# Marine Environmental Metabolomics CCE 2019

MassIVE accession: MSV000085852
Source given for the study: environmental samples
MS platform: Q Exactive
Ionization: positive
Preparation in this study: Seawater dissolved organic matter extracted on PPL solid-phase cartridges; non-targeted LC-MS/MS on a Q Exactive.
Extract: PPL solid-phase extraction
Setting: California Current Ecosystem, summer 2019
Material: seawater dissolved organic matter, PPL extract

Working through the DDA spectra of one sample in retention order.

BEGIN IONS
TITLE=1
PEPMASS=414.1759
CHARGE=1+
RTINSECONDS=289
379.1388 999 C19H23O8+ (H2O + NH3 lost)
333.1336 697 C18H21O6+ (CH7NO3 lost)
361.1281 567 C19H21O7+ (2 H2O + NH3 lost)
397.1490 559 C19H25O9+ (NH3 lost)
351.1440 537 C18H23O7+ (CH5NO2 lost)
319.1178 411 C17H19O6+ (C2H9NO3 lost)
315.1228 376 C18H19O5+ (CH9NO4 lost)
273.1124 351 C16H17O4+ (C3H11NO5 lost)
287.1281 311 C17H19O4+ (C2H9NO5 lost)
347.1129 306 C18H19O7+ (CH9NO2 lost)
361.1657 303
301.1072 301 C17H17O5+ (C2H11NO4 lost)
337.1286 258 C17H21O7+ (C2H7NO2 lost)
365.1232 256 C18H21O8+ (CH7NO lost)
379.1771 251
255.1020 236 C16H15O3+ (C3H13NO6 lost)
305.1384 232 C17H21O5+ (C2H7NO4 lost)
245.1175 224 C15H17O3+ (C4H11NO6 lost)
291.1229 223 C16H19O5+ (C3H9NO4 lost)
259.0970 211
231.1017 208 C14H15O3+ (C5H13NO6 lost)
315.1592 203
227.1067 196 C15H15O2+ (C4H13NO7 lost)
333.1701 181
241.1221 174
215.1070 173 C14H15O2+ (C5H13NO7 lost)
213.0914 171 C14H13O2+
259.1334 171 C16H19O3+ (C3H9NO6 lost)
343.1173 170
343.1548 168
229.1222 163 C15H17O2+ (C4H11NO7 lost)
414.1705 162
269.1173 161 C17H17O3+ (C2H11NO6 lost)
329.1023 153 C18H17O6+ (CH11NO3 lost)
289.1438 152 C17H21O4+ (C2H7NO5 lost)
277.1075 149 C15H17O5+ (C4H11NO4 lost)
END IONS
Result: C19H28NO9+; most likely C19H24O9 as [M+NH4]+. No structure assigned.

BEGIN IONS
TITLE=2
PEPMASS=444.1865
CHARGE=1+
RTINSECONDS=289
409.1497 999 C20H25O9+ (H2O + NH3 lost)
391.1388 731 C20H23O8+ (2 H2O + NH3 lost)
363.1442 651 C19H23O7+ (CH7NO3 lost)
345.1338 511 C19H21O6+ (CH9NO4 lost)
331.1181 470 C18H19O6+ (C2H11NO4 lost)
349.1289 459 C18H21O7+ (C2H9NO3 lost)
377.1235 454 C19H21O8+ (CH9NO2 lost)
381.1551 442 C19H25O8+ (CH5NO2 lost)
303.1233 392 C17H19O5+ (C3H11NO5 lost)
427.1619 363 C20H27O10+ (NH3 lost)
285.1125 352 C17H17O4+ (C3H13NO6 lost)
395.1362 346 C19H23O9+ (CH7NO lost)
373.1282 321 C20H21O7+ (H9NO3 lost)
317.1389 307 C18H21O5+ (C2H9NO5 lost)
359.1127 280 C19H19O7+ (CH11NO3 lost)
313.1075 268 C18H17O5+ (C2H13NO5 lost)
257.1176 266
317.1018 256 C17H17O6+ (C3H13NO4 lost)
289.1076 255
271.0969 251
243.1017 237 C15H15O3+
241.1227 234 C16H17O2+
321.1342 227 C17H21O6+ (C3H9NO4 lost)
89.0603 223 C4H9O2+
299.1288 222 C18H19O4+ (C2H11NO6 lost)
275.1284 215 C16H19O4+ (C4H11NO6 lost)
335.1131 211 C17H19O7+ (C3H11NO3 lost)
327.1231 206 C19H19O5+ (CH11NO5 lost)
215.1072 206 C14H15O2+
391.1777 200
367.1398 198 C18H23O8+ (C2H7NO2 lost)
229.1228 197 C15H17O2+
231.1011 182
275.0920 181
227.1075 181 C15H15O2+
349.0912 179
END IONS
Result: C20H30NO10+; most likely C20H26O10 as [M+NH4]+. No structure assigned.

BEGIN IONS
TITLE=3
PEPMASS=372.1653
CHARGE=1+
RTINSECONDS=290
337.1285 999 C17H21O7+ (H2O + NH3 lost)
291.1232 612 C16H19O5+ (CH7NO3 lost)
355.1392 565 C17H23O8+ (NH3 lost)
309.1329 545
319.1179 497 C17H19O6+ (2 H2O + NH3 lost)
277.1076 382 C15H17O5+ (C2H9NO3 lost)
231.1015 324 C14H15O3+ (C3H11NO5 lost)
245.1173 304 C15H17O3+ (C2H9NO5 lost)
259.0967 297 C15H15O4+ (C2H11NO4 lost)
273.1128 294 C16H17O4+ (CH9NO4 lost)
319.1547 294
323.1128 278 C16H19O7+ (CH7NO lost)
337.1648 264
305.1022 262 C16H17O6+ (CH9NO2 lost)
263.1284 260 C15H19O4+ (C2H7NO4 lost)
249.1124 256 C14H17O4+ (C3H9NO4 lost)
295.1184 237 C15H19O6+ (C2H7NO2 lost)
203.1067 214 C13H15O2+ (C4H11NO6 lost)
217.0862 182
189.0911 179 C12H13O2+ (C5H13NO6 lost)
217.1222 177 C14H17O2+ (C3H9NO6 lost)
291.1588 163
273.1487 155
235.0966 151 C13H15O4+ (C4H11NO4 lost)
173.0962 148 C12H13O+ (C5H13NO7 lost)
301.1077 139 C17H17O5+ (H9NO3 lost)
247.1324 138
215.1067 138 C14H15O2+ (C3H11NO6 lost)
187.1121 137 C13H15O+ (C4H11NO7 lost)
301.1439 136
213.0916 135 C14H13O2+ (C3H13NO6 lost)
161.0960 133 C11H13O+
191.1068 121 C12H15O2+ (C5H11NO6 lost)
233.1174 116 C14H17O3+ (C3H9NO5 lost)
159.1169 112 C12H15+
205.0859 111 C12H13O3+ (C5H13NO5 lost)
END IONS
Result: C17H26NO8+; most likely C17H22O8 as [M+NH4]+. No structure assigned.

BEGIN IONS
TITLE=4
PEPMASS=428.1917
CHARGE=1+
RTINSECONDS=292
393.1548 999 C20H25O8+ (H2O + NH3 lost)
375.1442 719 C20H23O7+ (2 H2O + NH3 lost)
347.1495 559 C19H23O6+ (CH7NO3 lost)
411.1725 483
315.1231 419 C18H19O5+ (C2H11NO4 lost)
329.1389 417 C19H21O5+ (CH9NO4 lost)
333.1341 396 C18H21O6+ (C2H9NO3 lost)
393.1161 369
365.1604 343 C19H25O7+ (CH5NO2 lost)
287.1281 329 C17H19O4+ (C3H11NO5 lost)
301.1436 329 C18H21O4+ (C2H9NO5 lost)
347.1122 327
365.1225 281
269.1175 271 C17H17O3+ (C3H13NO6 lost)
333.0968 266 C17H17O7+ (C3H13NO2 lost)
357.1334 266 C20H21O6+ (H9NO3 lost)
361.1292 263 C19H21O7+ (CH9NO2 lost)
379.1406 244 C19H23O8+ (CH7NO lost)
351.1453 240 C18H23O7+ (C2H7NO2 lost)
273.1126 233
301.1074 232 C17H17O5+ (C3H13NO4 lost)
411.1244 231
319.1177 230 C17H19O6+ (C3H11NO3 lost)
215.1069 210 C14H15O2+
227.1068 209 C15H15O2+
241.1222 203
375.1056 198
379.1021 198
297.1126 196 C18H17O4+ (C2H13NO5 lost)
428.1947 192 C20H30NO9+ precursor
201.0913 191 C13H13O2+
259.0964 186
283.1333 183 C18H19O3+ (C2H11NO6 lost)
255.1021 182
243.1379 182 C16H19O2+ (C4H11NO7 lost)
361.0913 170
END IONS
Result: C20H30NO9+; most likely C20H26O9 as [M+NH4]+. No structure assigned.

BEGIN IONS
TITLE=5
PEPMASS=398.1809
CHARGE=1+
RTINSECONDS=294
363.1443 999 C19H23O7+ (H2O + NH3 lost)
99.0446 819 C5H7O2+
381.1551 743 C19H25O8+ (NH3 lost)
317.1389 629 C18H21O5+ (CH7NO3 lost)
345.1334 551 C19H21O6+ (2 H2O + NH3 lost)
335.1495 461 C18H23O6+ (CH5NO2 lost)
299.1284 302 C18H19O4+ (CH9NO4 lost)
303.1231 287 C17H19O5+ (C2H9NO3 lost)
398.1859 276 C19H28NO8+ precursor
271.1331 273 C17H19O3+ (C2H9NO5 lost)
257.1176 244 C16H17O3+ (C3H11NO5 lost)
289.1442 217 C17H21O4+ (C2H7NO4 lost)
363.1059 197
349.1302 195 C18H21O7+ (CH7NO lost)
215.1068 189 C14H15O2+ (C5H13NO6 lost)
321.1345 188 C17H21O6+ (C2H7NO2 lost)
243.1015 187
229.1224 186 C15H17O2+ (C4H11NO6 lost)
285.1125 185 C17H17O4+ (C2H11NO4 lost)
335.1126 181 C17H19O7+ (C2H9NO lost)
275.1280 179 C16H19O4+ (C3H9NO4 lost)
327.1230 177 C19H19O5+ (H9NO3 lost)
345.1707 171
331.1186 161 C18H19O6+ (CH9NO2 lost)
363.1816 160
381.1169 151
243.1380 149 C16H19O2+ (C3H9NO6 lost)
239.1066 137 C16H15O2+ (C3H13NO6 lost)
273.1490 135 C17H21O3+ (C2H7NO5 lost)
320.1142 130 C16H18NO6+ (C3H10O2 lost)
189.0908 129 C12H13O2+
289.1077 129 C16H17O5+ (C3H11NO3 lost)
157.1015 129 C12H13+
317.1017 129
380.1271 127
183.1166 125 C14H15+
END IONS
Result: C19H28NO8+; most likely C19H24O8 as [M+NH4]+. No structure assigned.

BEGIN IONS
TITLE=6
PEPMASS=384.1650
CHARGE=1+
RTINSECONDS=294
349.1282 999 C18H21O7+ (H2O + NH3 lost)
367.1391 829 C18H23O8+ (NH3 lost)
321.1336 610 C17H21O6+ (CH5NO2 lost)
303.1230 550 C17H19O5+ (CH7NO3 lost)
349.1656 494
331.1176 442 C18H19O6+ (2 H2O + NH3 lost)
331.1545 352
289.1075 347 C16H17O5+ (C2H9NO3 lost)
275.1279 296 C16H19O4+ (C2H7NO4 lost)
303.1591 282
285.1488 265
384.1651 256 C18H26NO8+ precursor
243.1024 253 C15H15O3+ (C3H11NO5 lost)
257.1176 241 C16H17O3+ (C2H9NO5 lost)
367.1765 238
285.1126 238 C17H17O4+ (CH9NO4 lost)
335.1132 235 C17H19O7+ (CH7NO lost)
261.1123 234 C15H17O4+ (C3H9NO4 lost)
307.1183 208 C16H19O6+ (C2H7NO2 lost)
215.1066 200 C14H15O2+ (C4H11NO6 lost)
271.0971 199 C16H15O4+ (C2H11NO4 lost)
229.1228 186 C15H17O2+ (C3H9NO6 lost)
317.1020 175 C17H17O6+ (CH9NO2 lost)
195.0653 169 C10H11O4+ (C8H15NO4 lost)
366.1571 164 C18H24NO7+ (H2O lost)
187.1119 164 C13H15O+ (C5H11NO7 lost)
245.1176 160 C15H17O3+ (C3H9NO5 lost)
352.1401 155 C17H22NO7+ (CH4O lost)
321.1699 154
259.1333 153 C16H19O3+ (C2H7NO5 lost)
217.1225 152 C14H17O2+ (C4H9NO6 lost)
201.0914 151 C13H13O2+ (C5H13NO6 lost)
213.1274 145 C15H17O+ (C3H9NO7 lost)
171.1168 145 C13H15+
229.0863 144
243.1385 144 C16H19O2+ (C2H7NO6 lost)
END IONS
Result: C18H26NO8+; most likely C18H22O8 as [M+NH4]+. No structure assigned.

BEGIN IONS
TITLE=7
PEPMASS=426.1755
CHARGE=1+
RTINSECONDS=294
391.1389 999 C20H23O8+ (H2O + NH3 lost)
409.1479 770
345.1336 673 C19H21O6+ (CH7NO3 lost)
363.1445 554 C19H23O7+ (CH5NO2 lost)
373.1282 529 C20H21O7+ (2 H2O + NH3 lost)
331.1181 408 C18H19O6+ (C2H9NO3 lost)
391.1777 364
373.1662 343
285.1127 340 C17H17O4+ (C3H11NO5 lost)
327.1229 333 C19H19O5+ (CH9NO4 lost)
299.1283 316 C18H19O4+ (C2H9NO5 lost)
317.1389 309 C18H21O5+ (C2H7NO4 lost)
359.1128 294 C19H19O7+ (CH9NO2 lost)
349.1292 288 C18H21O7+ (C2H7NO2 lost)
327.1600 266
313.1073 254 C18H17O5+ (C2H11NO4 lost)
408.1667 253 C20H26NO8+ (H2O lost)
345.1705 236
377.1258 232 C19H21O8+ (CH7NO lost)
271.1331 223 C17H19O3+ (C3H9NO6 lost)
303.1231 222 C17H19O5+ (C3H9NO4 lost)
229.1222 221 C15H17O2+ (C5H11NO7 lost)
215.1066 218 C14H15O2+
241.1223 205 C16H17O2+ (C4H11NO7 lost)
243.1014 197
227.1076 181 C15H15O2+ (C5H13NO7 lost)
239.1076 180
301.1435 176 C18H21O4+ (C2H7NO5 lost)
257.1174 172 C16H17O3+ (C4H11NO6 lost)
255.1394 166 C17H19O2+ (C3H9NO7 lost)
355.1555 164
271.0972 164
287.1282 163 C17H19O4+ (C3H9NO5 lost)
267.1012 162
348.1473 156
313.1437 154 C19H21O4+ (CH7NO5 lost)
END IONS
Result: Composition C20H28NO9+; not identified further.

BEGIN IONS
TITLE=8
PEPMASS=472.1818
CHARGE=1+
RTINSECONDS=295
89.0603 999 C4H9O2+
437.1360 823
391.1355 629
133.0861 573 C6H13O3+
419.1805 519 C18H29NO10+•
377.1232 506 C19H21O8+ (C2H9NO3 lost)
109.0288 502 C6H5O2+
359.1124 491 C19H19O7+ (C2H11NO4 lost)
153.0548 487 C8H9O3+
373.1657 443
405.1140 436
419.1225 434
331.1177 407 C18H19O6+ (C3H11NO5 lost)
401.1646 377
409.1479 377
373.1273 375
455.1503 371
345.1336 361 C19H21O6+ (C2H9NO5 lost)
359.1499 335 C20H23O6+ (CH7NO5 lost)
423.1241 329
341.1389 319 C20H21O5+ (CH9NO6 lost)
271.0972 302
437.1889 301
313.1436 290 C19H21O4+ (C2H9NO7 lost)
299.0916 290
391.1858 287
313.1075 286 C18H17O5+ (C3H13NO6 lost)
227.1064 275
387.1016 270
317.1019 265
285.1126 262
327.1225 262 C19H19O5+ (C2H11NO6 lost)
289.1076 254 C16H17O5+ (C5H13NO6 lost)
355.1548 251
395.1319 251
243.1012 246
END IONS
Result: Composition C21H30NO11+; not identified further.
